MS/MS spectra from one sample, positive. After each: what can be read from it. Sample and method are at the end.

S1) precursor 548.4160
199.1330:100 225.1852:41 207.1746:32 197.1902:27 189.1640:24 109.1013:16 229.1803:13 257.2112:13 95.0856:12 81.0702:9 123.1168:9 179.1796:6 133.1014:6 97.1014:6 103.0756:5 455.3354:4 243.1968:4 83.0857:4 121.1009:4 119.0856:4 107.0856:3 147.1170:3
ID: Likely formula C29H54O8 ([M+NH4]+, ion C29H58NO8+). Estimated probability 0.99. Elutes at 689 s.
Peak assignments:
- 81.0702: C6H9+
- 83.0857: C6H11+
- 95.0856: C7H11+
- 97.1014: C7H13+
- 103.0756: C5H11O2+
- 109.1013: C8H13+
- 123.1168: C9H15+
- 133.1014: C10H13+
- 179.1796: C13H23+
- 189.1640: C14H21+
- 197.1902: C13H25O+
- 199.1330: C11H19O3+
- 207.1746: C14H23O+
- 225.1852: C14H25O2+
- 229.1803: C13H25O3+
- 257.2112: C15H29O3+

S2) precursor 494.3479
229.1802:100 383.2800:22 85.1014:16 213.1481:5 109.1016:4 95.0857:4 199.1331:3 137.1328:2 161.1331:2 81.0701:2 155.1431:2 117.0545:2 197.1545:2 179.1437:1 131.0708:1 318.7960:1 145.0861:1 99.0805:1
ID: The ion is best explained as C28H48NO6+. Elutes at 686 s.
Peak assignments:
- 85.1014: C6H13+
- 95.0857: C7H11+
- 109.1016: C8H13+
- 213.1481: C12H21O3+
- 229.1802: C13H25O3+
- 383.2800: C22H39O5+ (loss of C6H9NO)

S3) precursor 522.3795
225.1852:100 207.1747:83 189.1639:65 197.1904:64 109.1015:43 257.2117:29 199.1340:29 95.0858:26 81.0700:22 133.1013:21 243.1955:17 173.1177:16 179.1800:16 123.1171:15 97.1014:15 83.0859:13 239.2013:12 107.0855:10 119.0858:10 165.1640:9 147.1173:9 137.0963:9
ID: Best ion formula, uncertain: C30H52NO6+. Estimated probability 0.89. Elutes at 710 s.
Peak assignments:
- 81.0700: C6H9+
- 83.0859: C6H11+
- 95.0858: C7H11+
- 97.1014: C7H13+
- 107.0855: C8H11+
- 109.1015: C8H13+
- 119.0858: C9H11+
- 123.1171: C9H15+
- 133.1013: C10H13+
- 137.0963: C9H13O+
- 147.1173: C11H15+
- 165.1640: C12H21+
- 173.1177: C9H17O3+
- 179.1800: C13H23+
- 189.1639: C14H21+
- 197.1904: C13H25O+
- 199.1340: C11H19O3+
- 207.1747: C14H23O+
- 225.1852: C14H25O2+
- 239.2013: C15H27O2+
- 243.1955: C14H27O3+
- 257.2117: C15H29O3+

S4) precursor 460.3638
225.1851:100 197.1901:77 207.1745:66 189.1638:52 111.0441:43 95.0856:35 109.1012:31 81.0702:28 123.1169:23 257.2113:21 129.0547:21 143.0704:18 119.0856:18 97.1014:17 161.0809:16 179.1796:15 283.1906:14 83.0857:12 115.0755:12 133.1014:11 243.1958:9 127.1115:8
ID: Likely formula C25H46O6 ([M+NH4]+, ion C25H50NO6+). Estimated probability 0.90. Elutes at 696 s.
Peak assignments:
- 81.0702: C6H9+
- 83.0857: C6H11+
- 95.0856: C7H11+
- 97.1014: C7H13+
- 109.1012: C8H13+
- 111.0441: C6H7O2+
- 115.0755: C6H11O2+
- 119.0856: C9H11+
- 123.1169: C9H15+
- 127.1115: C8H15O+
- 129.0547: C6H9O3+
- 133.1014: C10H13+
- 143.0704: C7H11O3+
- 161.0809: C7H13O4+
- 179.1796: C13H23+
- 189.1638: C14H21+
- 197.1901: C13H25O+
- 207.1745: C14H23O+
- 225.1851: C14H25O2+
- 243.1958: C14H27O3+
- 257.2113: C15H29O3+

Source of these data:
Source given for the study: environmental samples
Mass spectrometer: Q Exactive
Study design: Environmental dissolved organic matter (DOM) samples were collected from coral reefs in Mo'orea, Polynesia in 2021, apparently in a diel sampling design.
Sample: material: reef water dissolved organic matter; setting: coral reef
Data set: Moorea2021 Diel PearlJam Recharge
